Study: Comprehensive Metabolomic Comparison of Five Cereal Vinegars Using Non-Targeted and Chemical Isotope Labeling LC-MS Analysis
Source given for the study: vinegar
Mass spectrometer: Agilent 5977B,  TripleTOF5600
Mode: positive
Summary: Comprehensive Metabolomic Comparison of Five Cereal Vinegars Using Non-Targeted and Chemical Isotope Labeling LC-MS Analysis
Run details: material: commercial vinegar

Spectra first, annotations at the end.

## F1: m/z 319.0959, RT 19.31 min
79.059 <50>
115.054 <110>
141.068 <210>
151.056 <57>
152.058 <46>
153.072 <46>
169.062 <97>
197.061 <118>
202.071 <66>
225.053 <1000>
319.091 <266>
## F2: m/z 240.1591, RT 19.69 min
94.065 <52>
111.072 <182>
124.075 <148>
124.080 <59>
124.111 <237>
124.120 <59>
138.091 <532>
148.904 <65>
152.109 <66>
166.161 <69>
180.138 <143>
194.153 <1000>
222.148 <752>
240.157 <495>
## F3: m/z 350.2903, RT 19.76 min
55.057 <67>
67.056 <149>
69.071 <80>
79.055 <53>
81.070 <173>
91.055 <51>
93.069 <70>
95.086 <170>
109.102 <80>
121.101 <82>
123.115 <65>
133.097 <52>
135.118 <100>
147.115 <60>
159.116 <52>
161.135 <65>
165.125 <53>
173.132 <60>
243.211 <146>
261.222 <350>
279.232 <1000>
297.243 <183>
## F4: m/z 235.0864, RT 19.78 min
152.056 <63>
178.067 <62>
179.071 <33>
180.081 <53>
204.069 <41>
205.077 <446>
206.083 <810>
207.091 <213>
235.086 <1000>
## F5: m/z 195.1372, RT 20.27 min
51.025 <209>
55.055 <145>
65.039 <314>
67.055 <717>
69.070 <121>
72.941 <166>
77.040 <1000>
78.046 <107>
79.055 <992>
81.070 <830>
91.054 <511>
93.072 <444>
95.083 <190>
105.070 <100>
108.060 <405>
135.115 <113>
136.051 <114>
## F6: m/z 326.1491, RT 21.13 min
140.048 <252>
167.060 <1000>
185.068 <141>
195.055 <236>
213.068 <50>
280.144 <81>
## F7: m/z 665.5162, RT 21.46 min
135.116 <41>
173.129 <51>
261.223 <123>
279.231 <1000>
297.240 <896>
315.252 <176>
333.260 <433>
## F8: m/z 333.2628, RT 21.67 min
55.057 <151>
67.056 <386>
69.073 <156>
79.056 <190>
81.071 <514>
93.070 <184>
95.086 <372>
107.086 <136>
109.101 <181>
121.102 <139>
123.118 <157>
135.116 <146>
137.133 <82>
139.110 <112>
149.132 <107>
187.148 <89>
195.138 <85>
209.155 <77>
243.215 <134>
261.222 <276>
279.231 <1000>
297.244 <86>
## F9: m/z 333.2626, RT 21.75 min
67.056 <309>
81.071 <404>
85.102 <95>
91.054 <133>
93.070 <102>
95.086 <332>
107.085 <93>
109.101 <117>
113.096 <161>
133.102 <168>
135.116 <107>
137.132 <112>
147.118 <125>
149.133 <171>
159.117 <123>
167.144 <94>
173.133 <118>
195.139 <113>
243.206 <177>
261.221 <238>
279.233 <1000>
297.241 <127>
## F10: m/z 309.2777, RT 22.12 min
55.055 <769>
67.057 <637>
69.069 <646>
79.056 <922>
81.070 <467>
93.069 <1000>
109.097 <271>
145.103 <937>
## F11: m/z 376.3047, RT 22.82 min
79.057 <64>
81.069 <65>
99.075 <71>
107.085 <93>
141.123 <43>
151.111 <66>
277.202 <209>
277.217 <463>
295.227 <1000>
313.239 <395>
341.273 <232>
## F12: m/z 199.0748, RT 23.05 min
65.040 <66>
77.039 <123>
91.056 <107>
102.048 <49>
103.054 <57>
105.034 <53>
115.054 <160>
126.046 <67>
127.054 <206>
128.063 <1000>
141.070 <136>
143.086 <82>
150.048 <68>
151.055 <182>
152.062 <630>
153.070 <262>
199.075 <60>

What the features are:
F1 (319.0959): [M+H]+ of Phenolphthalein (C20H14O4); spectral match. O=C1OC(c2ccc(O)cc2)(c2ccc(O)cc2)c2ccccc21
F2 (240.1591): C13H22NO3+; most likely C13H21NO3 as [M+H]+. No structure assigned.
F3 (350.2903): C18H40NO5+; most likely C18H36O5 as [M+NH4]+. No structure assigned.
Candidates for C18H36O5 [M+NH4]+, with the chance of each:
- Isophloionolic acid, O=C(O)CCCCCCCC(O)C(O)CCCCCCCCO: 0.19
- something else: 0.81
F4 (235.0864): C15H11N2O+; most likely C15H10N2O as [M+H]+. No structure assigned. Estimated probability 0.99.
Candidates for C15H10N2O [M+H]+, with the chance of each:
- 1-(furan-3-yl)-9H-pyrido[3,4-b]indole, c1ccc2c(c1)[nH]c1c(-c3ccoc3)nccc12: 0.08
- 2,10-dihydropyrrolo[2,3-a]carbazole-3-carbaldehyde, O=CC1=c2ccc3c([nH]c4ccccc43)c2=NC1: 0.04
- 1-(furan-2-yl)-9H-pyrido[3,4-b]indole, c1coc(-c2nccc3c2[nH]c2ccccc23)c1: 0.04
- something else: 0.84
F5 (195.1372): Composition C12H19O2+; not identified further. Estimated probability 1.00.
F6 (326.1491): C18H20N3O3+; most likely C18H19N3O3 as [M+H]+. No structure assigned.
F7 (665.5162): Composition C36H73O10+; not identified further. Class: Fatty Acyls. Estimated probability 0.99.
F8 (333.2628): C18H37O5+; most likely C18H36O5 as [M+H]+. No structure assigned.
Candidates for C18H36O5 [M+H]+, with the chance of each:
- CCCCCC(O)C(O)CC(O)CCCCCCCCC(=O)O (in silico): 0.05
- 9,10,13-trihydroxystearic acid, CCCCCC(O)CCC(O)C(O)CCCCCCCC(=O)O: 0.04
- 9,12,13-trihydroxyoctadecanoic acid, CCCCCC(O)C(O)CCC(O)CCCCCCCC(=O)O (in silico): 0.03
- something else: 0.88
F9 (333.2626): C18H37O5+; most likely C18H36O5 as [M+H]+. No structure assigned.
Candidates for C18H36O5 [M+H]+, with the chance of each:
- CCCCCC(O)C(O)CC(O)CCCCCCCCC(=O)O (in silico): 0.05
- 9,10,13-trihydroxystearic acid, CCCCCC(O)CCC(O)C(O)CCCCCCCC(=O)O: 0.04
- 9,12,13-trihydroxyoctadecanoic acid, CCCCCC(O)C(O)CCC(O)CCCCCCCC(=O)O (in silico): 0.03
- something else: 0.88
F10 (309.2777): C20H37O2+; most likely C20H36O2 as [M+H]+. No structure assigned.
F11 (376.3047): C20H42NO5+; most likely C20H38O5 as [M+NH4]+. No structure assigned. Class: Fatty Acyls. Estimated probability 0.93.
F12 (199.0748): Composition C13H11O2+; not identified further.
